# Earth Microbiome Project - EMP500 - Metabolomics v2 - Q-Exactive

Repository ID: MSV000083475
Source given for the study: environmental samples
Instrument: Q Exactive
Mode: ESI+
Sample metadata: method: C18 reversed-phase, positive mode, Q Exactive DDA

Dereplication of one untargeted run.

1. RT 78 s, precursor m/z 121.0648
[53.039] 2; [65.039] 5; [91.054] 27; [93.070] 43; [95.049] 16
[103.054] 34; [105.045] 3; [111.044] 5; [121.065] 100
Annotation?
Ion formula C8H9O+; adduct and structure open. Class: Benzene and substituted derivatives.
Peak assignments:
53.039 = C4H5+
65.039 = C5H5+
91.054 = C7H7+
93.070 = C7H9+
95.049 = C6H7O+
103.054 = C8H7+
121.065 = C8H9O+ precursor

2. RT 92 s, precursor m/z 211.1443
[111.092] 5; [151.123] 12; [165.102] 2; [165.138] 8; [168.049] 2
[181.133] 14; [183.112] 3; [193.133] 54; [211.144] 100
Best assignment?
Ion formula C11H19N2O2+; adduct and structure open.
Peak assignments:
111.092 = C6H11N2+
151.123 = C9H15N2+
165.138 = C10H17N2+
181.133 = C10H17N2O+
183.112 = C9H15N2O2+
193.133 = C11H17N2O+
211.144 = C11H19N2O2+ precursor

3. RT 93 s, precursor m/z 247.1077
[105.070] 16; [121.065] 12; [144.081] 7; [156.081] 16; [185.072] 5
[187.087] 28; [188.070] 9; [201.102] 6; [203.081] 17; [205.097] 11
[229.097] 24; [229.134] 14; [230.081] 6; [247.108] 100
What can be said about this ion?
Ion C13H15N2O3+, likely [M+H]+ of C13H14N2O3; structure open.
Peak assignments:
105.070 = C8H9+
121.065 = C8H9O+
144.081 = C10H10N+
156.081 = C11H10N+
185.072 = C11H9N2O+
187.087 = C11H11N2O+
188.070 = C11H10NO2+
201.102 = C12H13N2O+
203.081 = C11H11N2O2+
205.097 = C11H13N2O2+
229.097 = C13H13N2O2+
230.081 = C13H12NO3+
247.108 = C13H15N2O3+ precursor
Candidates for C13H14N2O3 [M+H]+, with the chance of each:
CC(=O)C(=O)NCCc1c[nH]c2ccc(O)cc12 (in silico) (17%)
N-Acetyltryptophan, CC(=O)NC(Cc1c[nH]c2ccccc12)C(=O)O (6%)
none of these (77%)

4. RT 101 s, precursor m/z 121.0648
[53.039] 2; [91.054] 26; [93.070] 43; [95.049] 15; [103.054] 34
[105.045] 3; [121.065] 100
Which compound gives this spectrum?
Ion formula C8H9O+; adduct and structure open.
Peak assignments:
53.039 = C4H5+
91.054 = C7H7+
93.070 = C7H9+
95.049 = C6H7O+
103.054 = C8H7+
121.065 = C8H9O+ precursor

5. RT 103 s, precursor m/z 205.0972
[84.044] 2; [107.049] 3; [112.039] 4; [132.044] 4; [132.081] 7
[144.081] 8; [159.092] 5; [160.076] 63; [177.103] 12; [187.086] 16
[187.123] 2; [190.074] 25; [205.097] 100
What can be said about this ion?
Ion formula C11H13N2O2+; adduct and structure open. Class: Indoles and derivatives.
Peak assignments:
107.049 = C7H7O+
112.039 = C5H6NO2+
132.044 = C8H6NO+
132.081 = C9H10N+
144.081 = C10H10N+
159.092 = C10H11N2+
160.076 = C10H10NO+
177.103 = C10H13N2O+
187.086 = C11H11N2O+
190.074 = C10H10N2O2+•
205.097 = C11H13N2O2+ precursor

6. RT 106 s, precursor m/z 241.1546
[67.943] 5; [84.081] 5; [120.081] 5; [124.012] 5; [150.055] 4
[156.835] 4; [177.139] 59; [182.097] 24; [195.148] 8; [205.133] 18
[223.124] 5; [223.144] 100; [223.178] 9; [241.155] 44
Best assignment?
Ion C12H21N2O3+, likely [M+H]+ of C12H20N2O3; structure open.
Peak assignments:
84.081 = C5H10N+
120.081 = C8H10N+
177.139 = C11H17N2+
195.148 = C11H19N2O+
205.133 = C12H17N2O+
223.144 = C12H19N2O2+
241.155 = C12H21N2O3+ precursor

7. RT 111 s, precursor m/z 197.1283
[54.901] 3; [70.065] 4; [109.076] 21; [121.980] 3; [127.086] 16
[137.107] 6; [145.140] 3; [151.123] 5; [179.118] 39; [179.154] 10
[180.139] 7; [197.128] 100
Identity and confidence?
Ion formula C10H17N2O2+; adduct and structure open.
Peak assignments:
70.065 = C4H8N+
109.076 = C6H9N2+
127.086 = C6H11N2O+
137.107 = C8H13N2+
151.123 = C9H15N2+
179.118 = C10H15N2O+
197.128 = C10H17N2O2+ precursor

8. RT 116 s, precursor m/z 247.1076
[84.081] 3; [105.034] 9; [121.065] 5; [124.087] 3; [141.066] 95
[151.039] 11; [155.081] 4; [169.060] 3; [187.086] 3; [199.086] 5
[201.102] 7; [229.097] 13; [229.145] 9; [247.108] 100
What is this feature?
Ion C13H15N2O3+, likely [M+H]+ of C13H14N2O3; structure open.
Peak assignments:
105.034 = C7H5O+
121.065 = C8H9O+
141.066 = C6H9N2O2+
151.039 = C8H7O3+
199.086 = C12H11N2O+
201.102 = C12H13N2O+
229.097 = C13H13N2O2+
247.108 = C13H15N2O3+ precursor
Candidates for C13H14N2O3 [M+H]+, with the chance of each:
(4-methoxyphenyl) 1,5-dimethylpyrazole-3-carboxylate, COc1ccc(OC(=O)c2cc(C)n(C)n2)cc1 (22%)
none of these (78%)

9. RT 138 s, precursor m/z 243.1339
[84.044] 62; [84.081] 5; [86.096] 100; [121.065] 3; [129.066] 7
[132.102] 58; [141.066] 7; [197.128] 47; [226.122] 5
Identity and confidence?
Ion C11H19N2O4+, likely [M+H]+ of C11H18N2O4; structure open. Class: Carboxylic acids and derivatives.
Peak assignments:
84.044 = C4H6NO+
84.081 = C5H10N+
86.096 = C5H12N+
129.066 = C5H9N2O2+
132.102 = C6H14NO2+
141.066 = C6H9N2O2+
197.128 = C10H17N2O2+
Candidates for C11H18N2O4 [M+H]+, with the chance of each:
3-(5-butan-2-yl-3,6-dioxopiperazin-2-yl)propanoic acid, CCC(C)C1NC(=O)C(CCC(=O)O)NC1=O (4%)
PyroglutamylIsoleucine, CCC(C)C(NC(=O)C1CCC(=O)N1)C(=O)O (4%)
Pyroglutamylleucine, CC(C)CC(NC(=O)C1CCC(=O)N1)C(=O)O (4%)
none of these (88%)

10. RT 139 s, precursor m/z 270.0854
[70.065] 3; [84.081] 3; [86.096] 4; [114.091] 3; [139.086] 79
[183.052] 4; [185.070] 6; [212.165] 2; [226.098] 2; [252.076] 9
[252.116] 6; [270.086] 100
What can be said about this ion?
No confident match or formula.

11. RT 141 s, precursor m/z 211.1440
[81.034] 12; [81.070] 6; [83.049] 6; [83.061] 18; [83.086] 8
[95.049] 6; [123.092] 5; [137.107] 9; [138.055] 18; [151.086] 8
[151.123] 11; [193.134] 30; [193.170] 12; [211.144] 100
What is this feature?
Ion formula C11H19N2O2+; adduct and structure open.
Peak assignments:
81.034 = C5H5O+
81.070 = C6H9+
83.049 = C5H7O+
83.061 = C4H7N2+
83.086 = C6H11+
95.049 = C6H7O+
123.092 = C7H11N2+
137.107 = C8H13N2+
138.055 = C7H8NO2+
151.086 = C8H11N2O+
151.123 = C9H15N2+
193.134 = C11H17N2O+
211.144 = C11H19N2O2+ precursor

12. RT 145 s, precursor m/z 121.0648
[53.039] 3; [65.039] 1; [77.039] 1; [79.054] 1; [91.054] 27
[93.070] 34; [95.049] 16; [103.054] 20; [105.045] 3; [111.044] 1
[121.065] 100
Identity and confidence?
Ion formula C8H9O+; adduct and structure open. Class: Benzene and substituted derivatives.
Peak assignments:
53.039 = C4H5+
91.054 = C7H7+
93.070 = C7H9+
95.049 = C6H7O+
103.054 = C8H7+
121.065 = C8H9O+ precursor
